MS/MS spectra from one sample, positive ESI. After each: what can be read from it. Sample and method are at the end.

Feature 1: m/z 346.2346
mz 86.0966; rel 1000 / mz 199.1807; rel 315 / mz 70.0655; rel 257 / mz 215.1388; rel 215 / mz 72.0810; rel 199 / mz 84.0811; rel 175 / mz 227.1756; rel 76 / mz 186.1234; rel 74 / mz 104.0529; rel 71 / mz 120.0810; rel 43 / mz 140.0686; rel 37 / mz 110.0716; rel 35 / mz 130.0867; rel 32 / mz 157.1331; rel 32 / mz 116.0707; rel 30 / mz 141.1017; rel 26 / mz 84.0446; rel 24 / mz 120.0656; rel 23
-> Likely formula C16H31N3O5 ([M+H]+, ion C16H32N3O5+). Class: Polypeptides. Confidence 0.96. Elutes at 2.0 min.
Fragment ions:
70.0655 = C4H8N+
72.0810 = C4H10N+
84.0811 = C5H10N+
86.0966 = C5H12N+
120.0810 = C8H10N+
186.1234 = C8H16N3O2+ loss of C8H16O3
199.1807 = C11H23N2O+ loss of C5H9NO4
215.1388 = C10H19N2O3+ loss of C6H13NO2
227.1756 = C12H23N2O2+ loss of C4H9NO3

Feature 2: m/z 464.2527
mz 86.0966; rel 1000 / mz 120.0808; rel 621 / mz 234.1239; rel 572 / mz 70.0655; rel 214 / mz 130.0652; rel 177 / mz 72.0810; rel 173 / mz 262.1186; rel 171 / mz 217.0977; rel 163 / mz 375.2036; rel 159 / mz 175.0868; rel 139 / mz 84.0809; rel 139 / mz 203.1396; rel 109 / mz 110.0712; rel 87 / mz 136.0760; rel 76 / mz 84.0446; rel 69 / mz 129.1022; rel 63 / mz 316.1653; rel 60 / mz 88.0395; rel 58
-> Likely formula C22H33N5O6 ([M+H]+, ion C22H34N5O6+). Class: Polypeptides. Confidence 0.96. Elutes at 2.8 min.
Fragment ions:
70.0655 = C4H8N+
72.0810 = C4H10N+
84.0446 = C4H6NO+
84.0809 = C5H10N+
86.0966 = C5H12N+
88.0395 = C3H6NO2+
110.0712 = C5H8N3+
120.0808 = C8H10N+
129.1022 = C6H13N2O+
130.0652 = C9H8N+
136.0760 = C8H10NO+
175.0868 = C10H11N2O+
203.1396 = C9H19N2O3+
217.0977 = C12H13N2O2+
234.1239 = C12H16N3O2+
262.1186 = C13H16N3O3+
316.1653 = C17H22N3O3+ loss of C5H12N2O3
375.2036 = C19H27N4O4+ loss of C3H7NO2
Possible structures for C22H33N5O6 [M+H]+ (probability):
CC(C)CC(NC(=O)C(Cc1ccccc1)NC(=O)C(N)CC(N)=O)C(=O)NC(C)C(=O)O (in silico), p=12%
CCC(C)C(NC(=O)C(Cc1ccccc1)NC(=O)C(N)CC(N)=O)C(=O)NC(C)C(=O)O (in silico), p=6%
something else, p=82%

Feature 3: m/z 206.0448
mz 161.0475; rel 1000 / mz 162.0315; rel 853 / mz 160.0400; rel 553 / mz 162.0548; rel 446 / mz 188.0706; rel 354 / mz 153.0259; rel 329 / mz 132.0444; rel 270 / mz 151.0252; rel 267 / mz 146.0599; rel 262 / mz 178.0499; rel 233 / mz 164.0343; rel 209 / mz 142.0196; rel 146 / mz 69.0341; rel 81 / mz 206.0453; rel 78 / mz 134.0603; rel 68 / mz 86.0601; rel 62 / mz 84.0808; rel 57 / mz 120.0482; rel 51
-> Likely formula C10H7NO4 ([M+H]+, ion C10H8NO4+). Confidence 0.85. Elutes at 1.5 min.
Fragment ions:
69.0341 = C4H5O+ loss of C6H3NO3
132.0444 = C8H6NO+ loss of C2H2O3
134.0603 = C8H8NO+ loss of C2O3
160.0400 = C9H6NO2+ loss of CH2O2
161.0475 = C9H7NO2+•
162.0315 = C9H6O3+•
162.0548 = C9H8NO2+ loss of CO2
178.0499 = C9H8NO3+ loss of CO
206.0453 = C10H8NO4+ precursor

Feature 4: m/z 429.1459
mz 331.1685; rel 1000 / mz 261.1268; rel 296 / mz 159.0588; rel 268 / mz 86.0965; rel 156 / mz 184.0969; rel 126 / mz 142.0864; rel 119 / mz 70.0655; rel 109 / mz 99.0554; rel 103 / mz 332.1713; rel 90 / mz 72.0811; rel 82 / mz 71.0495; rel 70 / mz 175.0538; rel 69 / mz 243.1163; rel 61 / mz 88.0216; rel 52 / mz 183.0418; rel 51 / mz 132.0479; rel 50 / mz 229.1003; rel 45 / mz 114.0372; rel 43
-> Likely formula C15H29N2O8PS ([M+H]+, ion C15H30N2O8PS+). Class: Carboxylic acids and derivatives. Confidence 0.96. Elutes at 2.9 min.
Fragment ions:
70.0655 = C4H8N+
71.0495 = C4H7O+
72.0811 = C4H10N+
86.0965 = C5H12N+
88.0216 = C3H6NS+
99.0554 = C4H7N2O+
114.0372 = C5H8NS+
132.0479 = C5H10NOS+
142.0864 = C7H12NO2+
159.0588 = C6H11N2OS+
183.0418 = C5H12O5P+
184.0969 = C9H14NO3+
229.1003 = C10H17N2O2S+
243.1163 = C11H19N2O2S+ loss of C4H11O6P
261.1268 = C11H21N2O3S+ loss of C4H9O5P
331.1685 = C15H27N2O4S+ loss of H3PO4
Possible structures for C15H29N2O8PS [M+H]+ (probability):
butanoyl-4'-phosphopantetheine, CCCC(=O)SCCNC(=O)CCNC(=O)C(O)C(C)(C)COP(=O)(O)O, p=48%
something else, p=52%

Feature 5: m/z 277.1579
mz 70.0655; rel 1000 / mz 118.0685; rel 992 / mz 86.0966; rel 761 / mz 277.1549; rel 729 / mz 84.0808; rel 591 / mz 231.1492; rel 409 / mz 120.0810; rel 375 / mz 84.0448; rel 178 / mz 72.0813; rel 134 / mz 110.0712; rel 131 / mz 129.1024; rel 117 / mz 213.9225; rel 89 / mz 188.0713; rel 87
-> No annotation. Elutes at 2.1 min.

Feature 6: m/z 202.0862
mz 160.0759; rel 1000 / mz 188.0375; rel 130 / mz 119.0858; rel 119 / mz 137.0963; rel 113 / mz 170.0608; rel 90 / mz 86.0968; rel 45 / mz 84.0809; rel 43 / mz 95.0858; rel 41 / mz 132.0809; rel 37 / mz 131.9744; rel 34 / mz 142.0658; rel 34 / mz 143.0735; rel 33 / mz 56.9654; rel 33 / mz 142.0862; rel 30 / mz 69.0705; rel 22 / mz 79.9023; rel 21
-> Ion formula probably C12H12NO2+. Confidence 0.68. Elutes at 2.4 min.
Fragment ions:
119.0858 = C9H11+ loss of C3HNO2
160.0759 = C10H10NO+ loss of C2H2O
170.0608 = C11H8NO+ loss of CH4O

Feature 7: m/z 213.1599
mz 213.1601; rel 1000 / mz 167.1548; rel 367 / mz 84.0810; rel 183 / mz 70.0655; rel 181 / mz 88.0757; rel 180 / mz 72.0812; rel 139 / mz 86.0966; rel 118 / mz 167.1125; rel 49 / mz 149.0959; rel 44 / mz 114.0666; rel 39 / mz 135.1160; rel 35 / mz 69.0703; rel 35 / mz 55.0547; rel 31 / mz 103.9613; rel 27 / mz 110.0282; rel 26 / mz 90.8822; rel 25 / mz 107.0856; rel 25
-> Ion formula C11H21N2O2+; adduct and structure open. Class: Carboxylic acids and derivatives. Confidence 0.99. Elutes at 2.3 min.
Fragment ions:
55.0547 = C4H7+ loss of C7H14N2O2
69.0703 = C5H9+ loss of C6H12N2O2
70.0655 = C4H8N+ loss of C7H13NO2
72.0812 = C4H10N+ loss of C7H11NO2
84.0810 = C5H10N+ loss of C6H11NO2
86.0966 = C5H12N+ loss of C6H9NO2
88.0757 = C4H10NO+ loss of C7H11NO
107.0856 = C8H11+ loss of C3H10N2O2
135.1160 = C10H15+ loss of CH6N2O2
149.0959 = C10H13O+ loss of CH8N2O
167.1548 = C10H19N2+ loss of CH2O2
213.1601 = C11H21N2O2+ precursor

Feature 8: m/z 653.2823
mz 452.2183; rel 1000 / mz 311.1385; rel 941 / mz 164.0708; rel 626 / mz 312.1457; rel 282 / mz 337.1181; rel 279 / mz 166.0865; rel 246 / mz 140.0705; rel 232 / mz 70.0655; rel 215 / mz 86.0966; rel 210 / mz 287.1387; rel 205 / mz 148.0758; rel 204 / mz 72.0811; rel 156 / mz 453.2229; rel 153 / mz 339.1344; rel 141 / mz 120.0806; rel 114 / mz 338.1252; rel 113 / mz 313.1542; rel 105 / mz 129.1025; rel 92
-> Best formula C36H39F3N2O6 as [M+H]+; not identified further. Elutes at 2.9 min.
Fragment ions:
70.0655 = C4H8N+
72.0811 = C4H10N+
86.0966 = C5H12N+
120.0806 = C8H10N+
129.1025 = C6H13N2O+
140.0705 = C7H10NO2+
148.0758 = C9H10NO+
164.0708 = C9H10NO2+
287.1387 = C16H19N2O3+
311.1385 = C18H19N2O3+
312.1457 = C15H22NO6+
313.1542 = C18H21N2O3+
